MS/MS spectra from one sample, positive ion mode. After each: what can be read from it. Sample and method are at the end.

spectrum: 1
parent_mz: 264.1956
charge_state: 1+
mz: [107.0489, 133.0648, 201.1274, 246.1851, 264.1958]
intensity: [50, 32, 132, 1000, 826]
ann: ["C7H7O+", null, "C14H17O+ loss of C2H9NO", "C16H24NO+ loss of H2O", "C16H26NO2+ precursor"]
Assignment: [M+H]+ of C16H25NO2: Desvenlafaxine, CN(C)CC(c1ccc(O)cc1)C1(O)CCCCC1. RT = 2.9 min.
Chance of each structure for C16H25NO2 [M+H]+: 0.91 Desvenlafaxine, CN(C)CC(c1ccc(O)cc1)C1(O)CCCCC1; 0.09 other

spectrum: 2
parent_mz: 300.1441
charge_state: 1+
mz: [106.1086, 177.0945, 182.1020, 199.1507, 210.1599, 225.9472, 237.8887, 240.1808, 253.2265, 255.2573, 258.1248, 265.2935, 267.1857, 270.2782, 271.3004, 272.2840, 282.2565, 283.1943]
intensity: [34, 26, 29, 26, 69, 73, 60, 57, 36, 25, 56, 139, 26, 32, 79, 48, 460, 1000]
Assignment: Unassigned. RT = 3.0 min

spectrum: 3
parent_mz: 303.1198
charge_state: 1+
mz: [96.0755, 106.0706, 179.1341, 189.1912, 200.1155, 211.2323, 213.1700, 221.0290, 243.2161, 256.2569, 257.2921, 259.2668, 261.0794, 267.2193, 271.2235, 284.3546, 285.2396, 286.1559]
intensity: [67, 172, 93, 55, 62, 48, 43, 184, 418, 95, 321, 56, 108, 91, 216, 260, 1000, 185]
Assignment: Unknown. RT = 3.1 min

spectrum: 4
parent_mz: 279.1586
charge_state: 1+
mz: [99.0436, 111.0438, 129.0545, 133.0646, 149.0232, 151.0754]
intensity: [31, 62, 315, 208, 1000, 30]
ann: [null, "C6H7O2+", "C6H9O3+", "C9H9O+", "C8H5O3+", null]
Assignment: C16H23O4+; most likely C16H22O4 as [M+H]+. No structure assigned. RT = 3.9 min.
Chance of each structure for C16H22O4 [M+H]+: 0.50 Dibutyl phthalate, CCCCOC(=O)c1ccccc1C(=O)OCCCC; 0.06 Diisobutyl phthalate, CC(C)COC(=O)c1ccccc1C(=O)OCC(C)C; 0.44 other

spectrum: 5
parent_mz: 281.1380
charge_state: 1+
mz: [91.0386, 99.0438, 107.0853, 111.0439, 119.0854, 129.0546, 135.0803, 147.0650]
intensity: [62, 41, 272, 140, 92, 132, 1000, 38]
ann: ["C3H7O3+", "C5H7O2+", "C8H11+", "C6H7O2+", "C9H11+", "C6H9O3+", "C9H11O+", null]
Assignment: Composition C15H21O5+; not identified further. RT = 4.1 min.
Chance of each structure for C15H22O6 [M+H-H2O]+: 0.10 Cc1ccc(C2OC(CO)C(O)C(C(O)CO)O2)cc1C; 0.05 Cc1ccc(C2OCC(O)C(C(O)C(O)CO)O2)cc1C; 0.85 other

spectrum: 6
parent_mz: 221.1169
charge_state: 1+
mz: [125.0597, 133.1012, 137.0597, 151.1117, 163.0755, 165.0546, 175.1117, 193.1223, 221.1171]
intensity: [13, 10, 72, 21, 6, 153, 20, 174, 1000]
ann: ["C7H9O2+ loss of C6H8O", "C10H13+ loss of C3H4O3", "C8H9O2+ loss of C5H8O", "C10H15O+ loss of C3H2O2", null, "C9H9O3+ loss of C4H8", "C12H15O+ loss of CH2O2", "C12H17O2+ loss of CO", "C13H17O3+ precursor"]
Assignment: Composition C13H17O3+; not identified further. RT = 4.4 min

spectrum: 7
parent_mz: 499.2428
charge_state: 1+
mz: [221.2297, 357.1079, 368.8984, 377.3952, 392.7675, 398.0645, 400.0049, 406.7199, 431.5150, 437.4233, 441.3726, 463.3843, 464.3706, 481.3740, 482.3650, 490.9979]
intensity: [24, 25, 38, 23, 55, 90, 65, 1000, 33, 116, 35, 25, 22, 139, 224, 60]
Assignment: No confident match or formula. RT = 4.6 min

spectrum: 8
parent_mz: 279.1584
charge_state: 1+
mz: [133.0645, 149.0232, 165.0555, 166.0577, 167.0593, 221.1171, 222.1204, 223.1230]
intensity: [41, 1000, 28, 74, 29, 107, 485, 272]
ann: ["C9H9O+", "C8H5O3+", null, null, null, "C13H17O3+ loss of C3H6O", null, null]
Assignment: C16H23O4+; most likely C16H22O4 as [M+H]+. No structure assigned. Class: Benzene and substituted derivatives. RT = 4.7 min.
Chance of each structure for C16H22O4 [M+H]+: 0.30 Dibutyl phthalate, CCCCOC(=O)c1ccccc1C(=O)OCCCC; 0.10 Diisobutyl phthalate, CC(C)COC(=O)c1ccccc1C(=O)OCC(C)C; 0.60 other

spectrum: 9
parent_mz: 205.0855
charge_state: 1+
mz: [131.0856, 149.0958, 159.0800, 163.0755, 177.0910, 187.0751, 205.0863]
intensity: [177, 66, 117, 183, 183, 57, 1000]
ann: ["C10H11+ loss of C2H2O3", "C10H13O+ loss of C2O2", "C11H11O+ loss of CH2O2", "C10H11O2+ loss of C2H2O", "C11H13O2+ loss of CO", "C12H11O2+ loss of H2O", "C12H13O3+ precursor"]
Assignment: Composition C12H13O3+; not identified further. RT = 4.7 min

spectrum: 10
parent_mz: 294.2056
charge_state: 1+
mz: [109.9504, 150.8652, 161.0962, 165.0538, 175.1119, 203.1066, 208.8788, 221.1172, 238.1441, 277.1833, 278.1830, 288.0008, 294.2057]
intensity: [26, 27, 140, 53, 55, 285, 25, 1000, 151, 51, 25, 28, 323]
ann: [null, null, "C11H13O+", "C9H9O3+", "C12H15O+", null, null, "C13H17O3+ loss of C4H11N", "C13H20NO3+ loss of C4H8", null, null, null, "C17H28NO3+ precursor"]
Assignment: Ion formula probably C17H28NO3+. RT = 4.8 min

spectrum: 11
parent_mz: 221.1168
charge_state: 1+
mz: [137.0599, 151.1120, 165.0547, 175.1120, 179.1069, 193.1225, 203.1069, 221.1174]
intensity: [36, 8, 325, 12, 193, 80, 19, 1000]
ann: ["C8H9O2+ loss of C5H8O", null, "C9H9O3+ loss of C4H8", null, "C11H15O2+ loss of C2H2O", "C12H17O2+ loss of CO", "C13H15O2+ loss of H2O", "C13H17O3+ precursor"]
Assignment: Composition C13H17O3+; not identified further. RT = 4.9 min

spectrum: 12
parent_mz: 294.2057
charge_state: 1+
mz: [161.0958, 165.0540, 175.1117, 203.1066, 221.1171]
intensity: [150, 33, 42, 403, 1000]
ann: ["C11H13O+", null, "C12H15O+", null, "C13H17O3+ loss of C4H11N"]
Assignment: Composition C17H28NO3+; not identified further. Class: Benzene and substituted derivatives. RT = 5.0 min

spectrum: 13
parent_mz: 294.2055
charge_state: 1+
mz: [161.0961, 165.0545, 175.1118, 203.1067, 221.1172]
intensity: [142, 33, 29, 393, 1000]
ann: ["C11H13O+", null, null, null, "C13H17O3+ loss of C4H11N"]
Assignment: Composition C17H28NO3+; not identified further. Class: Benzene and substituted derivatives. RT = 5.1 min

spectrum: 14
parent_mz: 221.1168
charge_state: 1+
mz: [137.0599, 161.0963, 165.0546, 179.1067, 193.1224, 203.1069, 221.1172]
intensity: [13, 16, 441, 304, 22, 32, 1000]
ann: [null, null, "C9H9O3+ loss of C4H8", "C11H15O2+ loss of C2H2O", "C12H17O2+ loss of CO", "C13H15O2+ loss of H2O", "C13H17O3+ precursor"]
Assignment: Composition C13H17O3+; not identified further. RT = 5.2 min

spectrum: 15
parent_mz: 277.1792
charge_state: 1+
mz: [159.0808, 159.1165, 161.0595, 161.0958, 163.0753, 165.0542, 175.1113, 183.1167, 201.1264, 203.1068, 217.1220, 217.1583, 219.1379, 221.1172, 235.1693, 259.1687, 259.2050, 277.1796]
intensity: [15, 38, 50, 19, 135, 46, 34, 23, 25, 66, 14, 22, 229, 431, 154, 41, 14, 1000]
ann: [null, "C12H15+", "C10H9O2+", "C11H13O+", "C10H11O2+", "C9H9O3+", "C12H15O+", "C14H15+ loss of C3H10O3", "C14H17O+ loss of C3H8O2", "C13H15O2+ loss of C4H10O", null, "C15H21O+ loss of C2H4O2", "C14H19O2+ loss of C3H6O", "C13H17O3+ loss of C4H8", "C15H23O2+ loss of C2H2O", "C17H23O2+ loss of H2O", null, "C17H25O3+ precursor"]
Assignment: Composition C17H25O3+; not identified further. RT = 5.3 min

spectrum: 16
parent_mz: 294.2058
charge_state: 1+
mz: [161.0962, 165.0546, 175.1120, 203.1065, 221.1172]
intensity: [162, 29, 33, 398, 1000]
ann: ["C11H13O+", null, null, null, "C13H17O3+ loss of C4H11N"]
Assignment: Composition C17H28NO3+; not identified further. Class: Benzene and substituted derivatives. RT = 5.3 min

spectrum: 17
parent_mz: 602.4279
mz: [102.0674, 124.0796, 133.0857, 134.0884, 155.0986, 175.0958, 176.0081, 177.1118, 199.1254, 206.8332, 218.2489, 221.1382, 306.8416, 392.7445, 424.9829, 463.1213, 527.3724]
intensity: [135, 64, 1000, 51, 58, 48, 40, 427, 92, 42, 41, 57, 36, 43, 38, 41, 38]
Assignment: No confident match or formula. RT = 6.5 min

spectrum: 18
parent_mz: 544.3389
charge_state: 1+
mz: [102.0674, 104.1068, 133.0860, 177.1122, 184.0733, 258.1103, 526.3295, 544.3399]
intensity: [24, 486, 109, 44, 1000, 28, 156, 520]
ann: [null, "C5H14NO+", null, null, "C5H15NO4P+", null, "C28H49NO6P+ loss of H2O", "C28H51NO7P+ precursor"]
Assignment: lysophosphatidylcholine; LPC 20:4; C28H50NO7P; [M+H]+. The chain is known only by its carbons and double bonds. RT = 6.6 min

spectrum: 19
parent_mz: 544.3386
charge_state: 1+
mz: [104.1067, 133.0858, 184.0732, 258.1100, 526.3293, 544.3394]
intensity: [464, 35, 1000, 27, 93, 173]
ann: ["C5H14NO+", null, "C5H15NO4P+", null, "C28H49NO6P+ loss of H2O", "C28H51NO7P+ precursor"]
Assignment: [M+H]+ of LPC 20:4, C28H50NO7P (rule-based lipid annotation). RT = 6.7 min

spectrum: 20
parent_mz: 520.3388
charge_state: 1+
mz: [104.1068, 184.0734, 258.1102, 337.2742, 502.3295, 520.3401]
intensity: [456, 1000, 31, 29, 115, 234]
ann: ["C5H14NO+", "C5H15NO4P+", null, null, "C26H49NO6P+ loss of H2O", "C26H51NO7P+ precursor"]
Assignment: Lipid: LPC 18:2 (C26H50NO7P, [M+H]+). RT = 6.9 min

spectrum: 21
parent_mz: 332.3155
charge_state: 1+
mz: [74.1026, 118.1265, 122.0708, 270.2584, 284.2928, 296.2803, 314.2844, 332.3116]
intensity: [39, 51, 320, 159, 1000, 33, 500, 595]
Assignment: Unknown. RT = 7.2 min

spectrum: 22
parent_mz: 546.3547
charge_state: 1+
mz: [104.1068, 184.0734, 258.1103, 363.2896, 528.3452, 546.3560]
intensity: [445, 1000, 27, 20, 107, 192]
ann: ["C5H14NO+", "C5H15NO4P+", null, null, "C28H51NO6P+ loss of H2O", "C28H53NO7P+ precursor"]
Assignment: LPC 20:3, C28H52NO7P, [M+H]+; lysophosphatidylcholine by its class-specific fragments. RT = 7.3 min

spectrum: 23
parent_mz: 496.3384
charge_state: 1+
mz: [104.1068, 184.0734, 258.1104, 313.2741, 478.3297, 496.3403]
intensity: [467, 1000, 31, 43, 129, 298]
ann: ["C5H14NO+", "C5H15NO4P+", null, "C19H37O3+", "C24H49NO6P+ loss of H2O", "C24H51NO7P+ precursor"]
Assignment: [M+H]+ of LPC 16:0, C24H50NO7P (rule-based lipid annotation). RT = 7.4 min

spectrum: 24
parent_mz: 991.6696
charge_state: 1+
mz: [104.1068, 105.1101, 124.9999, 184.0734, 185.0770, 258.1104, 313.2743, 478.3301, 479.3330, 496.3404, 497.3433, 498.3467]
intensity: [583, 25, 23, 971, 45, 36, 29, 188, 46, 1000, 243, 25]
ann: ["C5H14NO+", null, null, "C5H15NO4P+", null, null, null, null, null, null, null, null]
Assignment: Composition C48H101N2O14P2+; not identified further. Class: Glycerophospholipids. RT = 7.4 min

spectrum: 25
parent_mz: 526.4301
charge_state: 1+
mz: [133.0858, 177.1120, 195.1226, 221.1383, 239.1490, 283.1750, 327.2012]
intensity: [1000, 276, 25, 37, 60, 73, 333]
ann: [null, null, null, null, "C10H23O6+", "C12H27O7+", "C14H31O8+"]
Assignment: C27H60NO8+; most likely C27H56O8 as [M+NH4]+. No structure assigned. Class: Organooxygen compounds. RT = 7.5 min.
Chance of each structure for C27H56O8 [M+NH4]+: 0.17 CCCCCCCCCCCCCOCCOCCOCCOCCOCCOCCOCCO; 0.09 CCCCCCCCCCCC(C)OCCOCCOCCOCCOCCOCCOCCO (in silico); 0.74 other

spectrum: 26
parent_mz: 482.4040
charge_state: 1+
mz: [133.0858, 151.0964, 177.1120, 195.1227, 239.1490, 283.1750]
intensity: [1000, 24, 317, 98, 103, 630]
ann: [null, null, null, "C8H19O5+", "C10H23O6+", "C12H27O7+"]
Assignment: C25H56NO7+; most likely C25H52O7 as [M+NH4]+. No structure assigned. Class: Organooxygen compounds. RT = 7.6 min.
Chance of each structure for C25H52O7 [M+NH4]+: 0.24 CCCCCCCCCCCCCOCCOCCOCCOCCOCCOCCO; 0.08 CCCCCCCCCCCC(C)OCCOCCOCCOCCOCCOCCO (in silico); 0.68 other

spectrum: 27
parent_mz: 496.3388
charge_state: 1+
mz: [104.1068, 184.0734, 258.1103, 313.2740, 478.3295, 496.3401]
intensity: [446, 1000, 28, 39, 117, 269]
ann: ["C5H14NO+", "C5H15NO4P+", null, null, "C24H49NO6P+ loss of H2O", "C24H51NO7P+ precursor"]
Assignment: lysophosphatidylcholine; LPC 16:0; C24H50NO7P; [M+H]+. RT = 7.7 min

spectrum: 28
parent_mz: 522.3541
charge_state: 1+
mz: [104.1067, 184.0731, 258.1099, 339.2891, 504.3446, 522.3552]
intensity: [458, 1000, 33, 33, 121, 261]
ann: ["C5H14NO+", "C5H15NO4P+", null, null, "C26H51NO6P+ loss of H2O", "C26H53NO7P+ precursor"]
Assignment: LPC 18:1, C26H52NO7P, [M+H]+; lysophosphatidylcholine by its class-specific fragments. RT = 7.7 min

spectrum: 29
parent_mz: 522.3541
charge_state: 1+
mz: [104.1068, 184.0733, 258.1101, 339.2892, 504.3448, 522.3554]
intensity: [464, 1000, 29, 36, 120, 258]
ann: ["C5H14NO+", "C5H15NO4P+", null, null, "C26H51NO6P+ loss of H2O", "C26H53NO7P+ precursor"]
Assignment: Level 3: LPC 18:1 | C26H52NO7P | [M+H]+. RT = 7.9 min

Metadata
Organism: Homo sapiens
Preparation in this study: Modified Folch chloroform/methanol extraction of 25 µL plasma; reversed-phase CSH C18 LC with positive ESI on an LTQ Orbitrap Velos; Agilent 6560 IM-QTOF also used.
Material: plasma
Method: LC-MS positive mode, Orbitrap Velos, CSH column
Extract: modified Folch chloroform/methanol
Study: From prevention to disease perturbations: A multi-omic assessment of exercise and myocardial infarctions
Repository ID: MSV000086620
